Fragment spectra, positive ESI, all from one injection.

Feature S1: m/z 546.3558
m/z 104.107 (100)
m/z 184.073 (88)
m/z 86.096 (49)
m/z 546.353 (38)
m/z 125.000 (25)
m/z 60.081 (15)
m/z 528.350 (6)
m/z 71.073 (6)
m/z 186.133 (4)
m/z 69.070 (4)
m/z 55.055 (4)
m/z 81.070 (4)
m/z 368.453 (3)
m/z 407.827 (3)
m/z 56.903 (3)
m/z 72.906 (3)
lysophosphatidylcholine; LPC 20:3; C28H52NO7P; [M+H]+. Double-bond position and branching are not determined. tR 7.6 min.
Annotated peaks: 60.081 C3H10N+; 69.070 C5H9+; 86.096 C5H12N+; 104.107 C5H14NO+; 125.000 C2H6O4P+; 184.073 C5H15NO4P+; 528.350 C28H51NO6P+ loss of H2O; 546.353 precursor

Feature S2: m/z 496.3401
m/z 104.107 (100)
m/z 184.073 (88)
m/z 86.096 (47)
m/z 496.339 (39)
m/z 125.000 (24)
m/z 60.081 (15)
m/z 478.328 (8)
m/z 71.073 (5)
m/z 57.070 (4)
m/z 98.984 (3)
Lipid: LPC 16:0 (C24H50NO7P, [M+H]+). tR 7.6 min.
Annotated peaks: 60.081 C3H10N+; 86.096 C5H12N+; 104.107 C5H14NO+; 125.000 C2H6O4P+; 184.073 C5H15NO4P+; 478.328 C24H49NO6P+ loss of H2O; 496.339 precursor

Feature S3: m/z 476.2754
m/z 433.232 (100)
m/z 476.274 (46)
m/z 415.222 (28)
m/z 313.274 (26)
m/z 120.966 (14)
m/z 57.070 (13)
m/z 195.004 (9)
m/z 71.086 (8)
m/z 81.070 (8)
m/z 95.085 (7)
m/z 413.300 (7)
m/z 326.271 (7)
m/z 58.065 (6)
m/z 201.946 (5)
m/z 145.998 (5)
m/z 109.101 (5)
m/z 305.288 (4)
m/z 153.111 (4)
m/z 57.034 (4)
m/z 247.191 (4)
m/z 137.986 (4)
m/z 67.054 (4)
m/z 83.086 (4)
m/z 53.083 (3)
LPE 16:0, C21H44NO7P, [M+Na]+ (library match). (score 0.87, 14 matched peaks). tR 7.7 min.
Annotated peaks: 57.034 C3H5O+; 57.070 C4H9+; 67.054 C5H7+; 71.086 C5H11+; 81.070 C6H9+; 83.086 C6H11+; 95.085 C7H11+; 109.101 C8H13+; 145.998 C2H6NNaO3P+; 195.004 C3H9NaO6P+; 313.274 C19H37O3+; 415.222 C19H37NaO6P+ loss of C2H7NO; 433.232 C19H39NaO7P+ loss of C2H5N; 476.274 precursor

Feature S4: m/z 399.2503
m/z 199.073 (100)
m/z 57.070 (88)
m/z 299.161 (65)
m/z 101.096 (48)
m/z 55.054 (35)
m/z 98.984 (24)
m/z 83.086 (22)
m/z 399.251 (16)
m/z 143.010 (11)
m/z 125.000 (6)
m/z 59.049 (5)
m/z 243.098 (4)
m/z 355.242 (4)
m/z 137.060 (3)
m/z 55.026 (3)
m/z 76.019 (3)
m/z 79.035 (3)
Tri(butoxyethyl)phosphate, CCCCOCCOP(=O)(OCCOCCCC)OCCOCCCC; C18H39O7P, [M+H]+. No standard was run. Estimated probability 0.97. tR 7.7 min.
Annotated peaks: 55.054 C4H7+; 57.070 C4H9+ (*CCCC); 59.049 C3H7O+; 83.086 C6H11+; 98.984 H4O4P+; 101.096 C6H13O+ (*CCOCCCC); 125.000 C2H6O4P+; 143.010 C2H8O5P+; 199.073 C6H16O5P+; 299.161 C12H28O6P+ (*OP(=O)(OCCOCCCC)OCCOCCCC); 399.251 precursor
Chance of each structure for C18H39O7P [M+H]+: 97% Tri(butoxyethyl)phosphate, CCCCOCCOP(=O)(OCCOCCCC)OCCOCCCC; 3% something else

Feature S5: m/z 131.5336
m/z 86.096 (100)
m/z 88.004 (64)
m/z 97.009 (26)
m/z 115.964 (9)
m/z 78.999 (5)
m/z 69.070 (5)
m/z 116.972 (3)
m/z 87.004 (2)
Unassigned. tR 7.7 min.

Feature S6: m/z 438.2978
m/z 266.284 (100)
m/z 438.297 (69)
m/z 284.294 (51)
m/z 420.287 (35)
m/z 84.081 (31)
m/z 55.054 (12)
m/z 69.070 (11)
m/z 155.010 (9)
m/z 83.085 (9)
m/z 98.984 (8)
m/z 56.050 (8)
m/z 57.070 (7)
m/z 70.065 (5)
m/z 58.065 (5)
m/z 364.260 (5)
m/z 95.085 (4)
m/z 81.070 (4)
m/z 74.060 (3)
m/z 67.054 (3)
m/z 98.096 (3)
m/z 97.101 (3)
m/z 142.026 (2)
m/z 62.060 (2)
Tentative: LPE O-16:1 (C21H44NO6P, [M+H]+). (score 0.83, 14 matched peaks). tR 7.8 min.
Annotated peaks: 81.070 C6H9+; 83.085 C6H11+; 84.081 C5H10N+; 95.085 C7H11+; 97.101 C7H13+; 98.096 C6H12N+; 98.984 H4O4P+; 142.026 C2H9NO4P+; 155.010 C3H8O5P+; 266.284 C18H36N+; 284.294 C18H38NO+; 364.260 C18H39NO4P+ loss of C3H6O2; 420.287 C21H43NO5P+ loss of H2O; 438.297 precursor

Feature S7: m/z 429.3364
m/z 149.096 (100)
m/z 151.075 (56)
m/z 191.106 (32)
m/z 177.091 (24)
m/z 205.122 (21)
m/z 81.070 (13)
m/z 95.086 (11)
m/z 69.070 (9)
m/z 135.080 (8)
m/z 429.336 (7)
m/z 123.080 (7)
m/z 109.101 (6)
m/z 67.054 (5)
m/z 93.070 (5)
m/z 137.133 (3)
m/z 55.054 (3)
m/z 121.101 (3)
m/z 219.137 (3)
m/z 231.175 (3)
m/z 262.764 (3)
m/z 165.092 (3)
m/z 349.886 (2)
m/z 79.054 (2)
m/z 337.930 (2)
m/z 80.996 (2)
The ion is C28H45O3+. Likely class: Prenol lipids. Estimated probability 0.97. tR 7.8 min.
Annotated peaks: 67.054 C5H7+; 69.070 C5H9+; 81.070 C6H9+; 93.070 C7H9+; 95.086 C7H11+; 109.101 C8H13+; 123.080 C8H11O+; 135.080 C9H11O+; 149.096 C10H13O+; 151.075 C9H11O2+; 177.091 C11H13O2+; 191.106 C12H15O2+; 205.122 C13H17O2+; 429.336 precursor
Chance of each structure for C28H44O3 [M+H]+: 6% CC(C)=CCCC(C)=CCCC(C)=CCCC(C)(O)CCc1c(C)c(O)cc(C)c1O; 5% CC(C)=CCCC(C)=CCCC(C)=CCCC(C)(O)CCc1cc(O)c(C)c(C)c1O; 3% CC(=CCCC1(C)CCc2cc(O)c(C)c(C)c2O1)CCC=C(C)CCCC(C)CO (in silico); 86% something else

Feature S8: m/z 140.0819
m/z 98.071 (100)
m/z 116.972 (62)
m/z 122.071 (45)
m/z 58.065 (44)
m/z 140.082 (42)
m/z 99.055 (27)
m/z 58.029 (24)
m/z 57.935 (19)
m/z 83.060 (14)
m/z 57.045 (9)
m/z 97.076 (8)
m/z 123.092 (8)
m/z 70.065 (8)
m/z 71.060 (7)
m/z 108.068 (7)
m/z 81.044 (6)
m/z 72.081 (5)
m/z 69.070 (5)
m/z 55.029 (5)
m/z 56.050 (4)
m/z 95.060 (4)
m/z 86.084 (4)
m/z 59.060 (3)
C6H10N3O+; most likely C6H9N3O as [M+H]+. No structure assigned. Estimated probability 0.98. tR 7.8 min.
Annotated peaks: 55.029 C2H3N2+ loss of C4H7NO; 56.050 C3H6N+ loss of C3H4N2O; 57.045 C2H5N2+ loss of C4H5NO; 58.029 C2H4NO+ loss of C4H6N2; 58.065 C3H8N+ loss of C3H2N2O; 69.070 C5H9+ loss of CHN3O; 70.065 C4H8N+ loss of C2H2N2O; 71.060 C3H7N2+ loss of C3H3NO; 72.081 C4H10N+ loss of C2N2O; 81.044 C4H5N2+ loss of C2H5NO; 83.060 C4H7N2+ loss of C2H3NO; 95.060 C5H7N2+ loss of CH3NO; 97.076 C5H9N2+ loss of HNCO; 98.071 C4H8N3+ loss of C2H2O; 99.055 C4H7N2O+ loss of C2H3N; 122.071 C6H8N3+ loss of H2O; 140.082 precursor

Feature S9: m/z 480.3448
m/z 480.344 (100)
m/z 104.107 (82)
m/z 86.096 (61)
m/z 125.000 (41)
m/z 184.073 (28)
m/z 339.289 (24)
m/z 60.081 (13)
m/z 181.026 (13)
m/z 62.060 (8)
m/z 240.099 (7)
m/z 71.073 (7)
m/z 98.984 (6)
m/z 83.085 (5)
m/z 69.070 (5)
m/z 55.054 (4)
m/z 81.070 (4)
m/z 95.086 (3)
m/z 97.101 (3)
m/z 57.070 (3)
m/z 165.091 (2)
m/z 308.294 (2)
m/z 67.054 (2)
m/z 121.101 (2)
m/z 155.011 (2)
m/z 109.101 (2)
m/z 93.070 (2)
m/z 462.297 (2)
The ion is C24H51NO6P+. Estimated probability 1.00. tR 7.8 min.
Annotated peaks: 55.054 C4H7+; 60.081 C3H10N+; 62.060 C2H8NO+; 69.070 C5H9+; 81.070 C6H9+; 83.085 C6H11+; 86.096 C5H12N+; 98.984 H4O4P+; 104.107 C5H14NO+; 125.000 C2H6O4P+; 181.026 C5H10O5P+; 184.073 C5H15NO4P+; 240.099 C8H19NO5P+; 339.289 C21H39O3+; 480.344 precursor

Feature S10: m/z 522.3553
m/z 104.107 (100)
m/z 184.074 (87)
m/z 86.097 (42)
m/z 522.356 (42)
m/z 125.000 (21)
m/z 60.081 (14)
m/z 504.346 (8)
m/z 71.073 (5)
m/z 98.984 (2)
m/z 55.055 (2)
[M+H]+ of LPC 18:1, C26H52NO7P (rule-based lipid annotation). tR 7.8 min.
Annotated peaks: 60.081 C3H10N+; 86.097 C5H12N+; 104.107 C5H14NO+; 125.000 C2H6O4P+; 184.074 C5H15NO4P+; 504.346 C26H51NO6P+ loss of H2O; 522.356 precursor

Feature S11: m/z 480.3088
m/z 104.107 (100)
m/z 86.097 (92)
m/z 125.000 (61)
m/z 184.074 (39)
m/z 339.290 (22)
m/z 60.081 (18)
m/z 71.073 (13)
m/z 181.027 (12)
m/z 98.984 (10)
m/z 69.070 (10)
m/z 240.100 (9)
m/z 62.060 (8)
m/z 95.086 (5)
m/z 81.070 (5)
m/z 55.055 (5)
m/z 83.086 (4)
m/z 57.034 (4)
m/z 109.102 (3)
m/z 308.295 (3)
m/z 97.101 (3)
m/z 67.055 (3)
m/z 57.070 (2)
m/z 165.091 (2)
The ion is C23H47NO7P+. Likely class: Glycerophospholipids. Estimated probability 1.00. tR 7.8 min.
Annotated peaks: 55.055 C4H7+; 60.081 C3H10N+; 62.060 C2H8NO+; 69.070 C5H9+; 81.070 C6H9+; 83.086 C6H11+; 86.097 C5H12N+; 95.086 C7H11+; 98.984 H4O4P+; 104.107 C5H14NO+; 125.000 C2H6O4P+; 181.027 C5H10O5P+; 184.074 C5H15NO4P+; 240.100 C8H19NO5P+; 339.290 C21H39O3+

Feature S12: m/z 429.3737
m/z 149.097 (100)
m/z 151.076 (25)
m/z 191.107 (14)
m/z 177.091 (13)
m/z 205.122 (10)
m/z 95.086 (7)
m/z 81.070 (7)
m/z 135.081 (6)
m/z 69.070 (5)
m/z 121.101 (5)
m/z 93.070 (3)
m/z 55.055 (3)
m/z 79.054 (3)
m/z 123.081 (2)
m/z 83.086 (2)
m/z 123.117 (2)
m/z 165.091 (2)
The ion is C29H49O2+. Estimated probability 0.99. tR 7.9 min.
Annotated peaks: 69.070 C5H9+; 81.070 C6H9+; 95.086 C7H11+; 121.101 C9H13+; 135.081 C9H11O+; 149.097 C10H13O+; 151.076 C9H11O2+; 177.091 C11H13O2+; 191.107 C12H15O2+; 205.122 C13H17O2+
Chance of each structure for C29H48O2 [M+H]+: 32% CC(=CCCC1(C)CCc2c(C)c(O)c(C)c(C)c2O1)CCCC(C)CCCC(C)C; 4% CCC(C)=CCCC(C)CCCC(C)CCCC1(C)CCc2cc(O)c(C)c(C)c2O1; 3% Cc1c(C)c2c(c(C)c1O)CCC(C)(CCCC(C)CCCC(C)CCC1CC1C)O2; 61% something else

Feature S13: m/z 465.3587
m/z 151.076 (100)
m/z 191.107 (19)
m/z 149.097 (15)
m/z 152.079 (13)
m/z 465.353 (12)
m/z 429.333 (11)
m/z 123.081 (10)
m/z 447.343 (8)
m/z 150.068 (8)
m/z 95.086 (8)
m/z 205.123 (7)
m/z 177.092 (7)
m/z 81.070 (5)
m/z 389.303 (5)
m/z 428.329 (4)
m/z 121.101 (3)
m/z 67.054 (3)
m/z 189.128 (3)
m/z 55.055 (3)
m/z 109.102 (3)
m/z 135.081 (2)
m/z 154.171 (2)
The ion is C28H49O5+. This ion alone may not settle the call. Estimated probability 0.97. tR 7.9 min.
Annotated peaks: 81.070 C6H9+; 95.086 C7H11+; 123.081 C8H11O+; 149.097 C10H13O+; 151.076 C9H11O2+; 177.092 C11H13O2+; 191.107 C12H15O2+; 205.123 C13H17O2+; 389.303 C25H41O3+ loss of C3H8O2; 465.353 precursor

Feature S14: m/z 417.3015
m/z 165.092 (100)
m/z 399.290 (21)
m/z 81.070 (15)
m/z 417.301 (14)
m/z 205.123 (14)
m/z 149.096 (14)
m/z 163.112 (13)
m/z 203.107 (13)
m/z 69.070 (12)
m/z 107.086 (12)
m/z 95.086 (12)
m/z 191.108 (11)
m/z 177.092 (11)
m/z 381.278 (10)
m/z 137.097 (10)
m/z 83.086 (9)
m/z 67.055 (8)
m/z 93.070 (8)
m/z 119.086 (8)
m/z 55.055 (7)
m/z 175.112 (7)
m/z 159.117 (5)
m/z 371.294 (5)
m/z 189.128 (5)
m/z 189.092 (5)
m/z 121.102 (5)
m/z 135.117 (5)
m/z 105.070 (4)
The ion is C26H41O4+. Estimated probability 1.00. tR 7.9 min.
Annotated peaks: 55.055 C4H7+; 67.055 C5H7+; 69.070 C5H9+; 81.070 C6H9+; 83.086 C6H11+; 93.070 C7H9+; 95.086 C7H11+; 105.070 C8H9+; 107.086 C8H11+; 119.086 C9H11+; 121.102 C9H13+; 135.117 C10H15+; 137.097 C9H13O+; 149.096 C10H13O+; 159.117 C12H15+; 163.112 C11H15O+; 165.092 C10H13O2+; 175.112 C12H15O+; 177.092 C11H13O2+; 189.092 C12H13O2+; 189.128 C13H17O+; 191.108 C12H15O2+; 203.107 C13H15O2+; 205.123 C13H17O2+; 371.294 C25H39O2+ loss of CH2O2; 381.278 C26H37O2+ loss of 2 H2O; 399.290 C26H39O3+ loss of H2O; 417.301 precursor

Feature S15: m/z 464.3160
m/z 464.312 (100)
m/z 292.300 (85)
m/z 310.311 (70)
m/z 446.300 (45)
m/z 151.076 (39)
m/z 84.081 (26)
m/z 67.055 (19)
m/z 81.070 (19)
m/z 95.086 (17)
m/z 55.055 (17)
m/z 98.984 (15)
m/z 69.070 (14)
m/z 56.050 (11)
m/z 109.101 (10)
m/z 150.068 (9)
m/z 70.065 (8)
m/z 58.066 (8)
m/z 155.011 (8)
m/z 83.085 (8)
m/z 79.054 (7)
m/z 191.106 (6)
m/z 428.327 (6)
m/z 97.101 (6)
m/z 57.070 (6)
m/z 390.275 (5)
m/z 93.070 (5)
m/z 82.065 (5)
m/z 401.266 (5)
[M+H]+ of LPE O-18:2, C23H46NO6P. Estimated probability 0.93. tR 8.0 min.
Annotated peaks: 55.055 C4H7+; 56.050 C3H6N+; 57.070 C4H9+; 58.066 C3H8N+; 67.055 C5H7+; 69.070 C5H9+; 70.065 C4H8N+; 79.054 C6H7+; 81.070 C6H9+; 82.065 C5H8N+; 83.085 C6H11+; 84.081 C5H10N+; 93.070 C7H9+; 95.086 C7H11+; 97.101 C7H13+; 98.984 H4O4P+; 109.101 C8H13+; 151.076 C9H11O2+; 155.011 C3H8O5P+; 191.106 C12H15O2+; 292.300 C20H38N+; 310.311 C20H40NO+; 390.275 C20H41NO4P+ loss of C3H6O2; 464.312 precursor

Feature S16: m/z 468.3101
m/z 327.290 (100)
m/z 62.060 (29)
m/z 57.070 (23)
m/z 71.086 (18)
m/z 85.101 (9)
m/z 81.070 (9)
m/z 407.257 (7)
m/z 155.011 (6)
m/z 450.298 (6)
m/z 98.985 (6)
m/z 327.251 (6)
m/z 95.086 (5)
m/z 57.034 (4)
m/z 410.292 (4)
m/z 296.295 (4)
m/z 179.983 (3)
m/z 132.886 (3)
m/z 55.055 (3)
Level 3: LPE 17:0 | C22H46NO7P | [M+H]+. Branching and the place of the chain on the backbone are not determined. tR 8.0 min.
Annotated peaks: 57.034 C3H5O+; 57.070 C4H9+; 62.060 C2H8NO+; 71.086 C5H11+; 81.070 C6H9+; 85.101 C6H13+; 95.086 C7H11+; 98.985 H4O4P+; 155.011 C3H8O5P+; 327.251 C19H35O4+; 327.290 C20H39O3+; 407.257 C20H40O6P+ loss of C2H7NO; 450.298 C22H45NO6P+ loss of H2O

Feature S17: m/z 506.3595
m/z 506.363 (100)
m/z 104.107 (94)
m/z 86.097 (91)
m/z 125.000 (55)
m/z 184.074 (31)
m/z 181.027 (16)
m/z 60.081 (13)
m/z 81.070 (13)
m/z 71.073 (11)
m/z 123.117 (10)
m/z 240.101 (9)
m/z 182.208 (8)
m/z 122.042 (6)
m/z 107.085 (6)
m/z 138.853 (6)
C26H53NO6P+; most likely C26H52NO6P as [M+H]+. No structure assigned. Estimated probability 0.93. tR 8.0 min.
Annotated peaks: 60.081 C3H10N+; 81.070 C6H9+; 86.097 C5H12N+; 104.107 C5H14NO+; 107.085 C8H11+; 123.117 C9H15+; 125.000 C2H6O4P+; 181.027 C5H10O5P+; 506.363 precursor

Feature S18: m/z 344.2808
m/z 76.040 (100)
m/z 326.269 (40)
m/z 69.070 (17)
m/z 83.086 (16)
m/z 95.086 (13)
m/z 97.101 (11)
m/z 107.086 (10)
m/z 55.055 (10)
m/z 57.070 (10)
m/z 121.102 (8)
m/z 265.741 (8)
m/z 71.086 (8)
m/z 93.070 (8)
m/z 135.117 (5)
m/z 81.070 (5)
The ion is C19H38NO4+. Likely class: Carboxylic acids and derivatives. Estimated probability 1.00. tR 8.0 min.
Annotated peaks: 55.055 C4H7+; 57.070 C4H9+; 69.070 C5H9+; 71.086 C5H11+; 76.040 C2H6NO2+; 81.070 C6H9+; 83.086 C6H11+; 93.070 C7H9+; 95.086 C7H11+; 97.101 C7H13+; 107.086 C8H11+; 121.102 C9H13+; 135.117 C10H15+; 326.269 C19H36NO3+ loss of H2O

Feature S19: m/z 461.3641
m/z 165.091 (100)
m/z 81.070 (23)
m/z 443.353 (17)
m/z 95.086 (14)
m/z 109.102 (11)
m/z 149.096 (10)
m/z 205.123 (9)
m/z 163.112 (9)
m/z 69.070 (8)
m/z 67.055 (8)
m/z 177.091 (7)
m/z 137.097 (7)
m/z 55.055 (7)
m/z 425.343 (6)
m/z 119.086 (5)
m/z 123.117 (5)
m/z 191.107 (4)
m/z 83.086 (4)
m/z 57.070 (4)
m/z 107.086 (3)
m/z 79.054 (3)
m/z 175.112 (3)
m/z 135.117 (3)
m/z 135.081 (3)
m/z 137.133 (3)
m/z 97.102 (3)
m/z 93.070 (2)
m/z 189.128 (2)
The ion is C29H49O4+. Estimated probability 1.00. tR 8.1 min.
Annotated peaks: 55.055 C4H7+; 67.055 C5H7+; 69.070 C5H9+; 81.070 C6H9+; 95.086 C7H11+; 109.102 C8H13+; 119.086 C9H11+; 123.117 C9H15+; 137.097 C9H13O+; 149.096 C10H13O+; 163.112 C11H15O+; 165.091 C10H13O2+; 177.091 C11H13O2+; 191.107 C12H15O2+; 205.123 C13H17O2+; 425.343 C29H45O2+ loss of 2 H2O; 443.353 C29H47O3+ loss of H2O

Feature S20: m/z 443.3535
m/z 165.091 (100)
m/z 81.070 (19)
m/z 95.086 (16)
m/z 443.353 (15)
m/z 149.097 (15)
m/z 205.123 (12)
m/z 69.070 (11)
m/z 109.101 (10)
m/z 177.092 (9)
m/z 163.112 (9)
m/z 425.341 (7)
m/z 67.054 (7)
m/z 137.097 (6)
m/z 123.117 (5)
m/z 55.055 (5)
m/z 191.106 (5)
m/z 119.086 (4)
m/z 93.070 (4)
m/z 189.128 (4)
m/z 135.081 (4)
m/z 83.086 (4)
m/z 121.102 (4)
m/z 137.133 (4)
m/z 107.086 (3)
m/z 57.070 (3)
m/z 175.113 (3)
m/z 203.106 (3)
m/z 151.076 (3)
The ion is C29H47O3+. Estimated probability 1.00. tR 8.1 min.
Annotated peaks: 55.055 C4H7+; 67.054 C5H7+; 69.070 C5H9+; 81.070 C6H9+; 83.086 C6H11+; 93.070 C7H9+; 95.086 C7H11+; 109.101 C8H13+; 119.086 C9H11+; 123.117 C9H15+; 135.081 C9H11O+; 137.097 C9H13O+; 149.097 C10H13O+; 163.112 C11H15O+; 165.091 C10H13O2+; 177.092 C11H13O2+; 189.128 C13H17O+; 191.106 C12H15O2+; 205.123 C13H17O2+; 425.341 C29H45O2+ loss of H2O; 443.353 precursor

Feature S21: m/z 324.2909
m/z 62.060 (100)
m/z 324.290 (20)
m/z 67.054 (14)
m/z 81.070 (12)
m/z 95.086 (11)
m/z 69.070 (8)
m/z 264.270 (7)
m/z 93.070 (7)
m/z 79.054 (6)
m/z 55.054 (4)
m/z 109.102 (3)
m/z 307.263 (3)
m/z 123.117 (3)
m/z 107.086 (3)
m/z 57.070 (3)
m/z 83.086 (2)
[M+H]+ of NAE 18:2, C20H37NO2. Estimated probability 0.99. tR 8.1 min.
Annotated peaks: 55.054 C4H7+; 62.060 C2H8NO+; 67.054 C5H7+; 69.070 C5H9+; 79.054 C6H7+; 81.070 C6H9+; 93.070 C7H9+; 95.086 C7H11+; 264.270 C18H34N+ loss of C2H4O2; 324.290 precursor

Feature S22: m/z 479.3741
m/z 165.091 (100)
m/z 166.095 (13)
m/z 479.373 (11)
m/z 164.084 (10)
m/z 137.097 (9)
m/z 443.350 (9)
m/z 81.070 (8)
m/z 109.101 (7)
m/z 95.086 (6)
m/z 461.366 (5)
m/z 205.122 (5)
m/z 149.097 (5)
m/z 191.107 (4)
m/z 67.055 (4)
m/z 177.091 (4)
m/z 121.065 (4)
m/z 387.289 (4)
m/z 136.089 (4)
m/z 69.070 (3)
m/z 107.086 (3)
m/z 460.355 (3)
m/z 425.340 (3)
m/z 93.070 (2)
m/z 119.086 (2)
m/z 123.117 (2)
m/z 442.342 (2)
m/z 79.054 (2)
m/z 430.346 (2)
C29H51O5+; most likely C29H50O5 as [M+H]+. No structure assigned. Estimated probability 0.97. tR 8.2 min.
Annotated peaks: 67.055 C5H7+; 81.070 C6H9+; 95.086 C7H11+; 109.101 C8H13+; 137.097 C9H13O+; 149.097 C10H13O+; 165.091 C10H13O2+; 177.091 C11H13O2+; 191.107 C12H15O2+; 205.122 C13H17O2+; 443.350 C29H47O3+ loss of 2 H2O; 461.366 C29H49O4+ loss of H2O; 479.373 precursor
Chance of each structure for C29H50O5 [M+H]+: 30% Cc1c(C)c2c(c(C)c1O)CCC(C)(CCCC(C)CCCC(C)(O)CCC(O)C(C)(C)O)O2; 13% Cc1c(C)c2c(c(C)c1O)CCC(C)(CCCC(CO)CCCC(CO)CCCC(C)CO)O2; 7% CCC(O)C(O)CCC(C)(O)CCCC(C)CCCC1(C)CCc2c(C)c(O)c(C)c(C)c2O1; 50% something else

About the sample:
Sample origin: Mus musculus
Acquired on: Q Exactive
Study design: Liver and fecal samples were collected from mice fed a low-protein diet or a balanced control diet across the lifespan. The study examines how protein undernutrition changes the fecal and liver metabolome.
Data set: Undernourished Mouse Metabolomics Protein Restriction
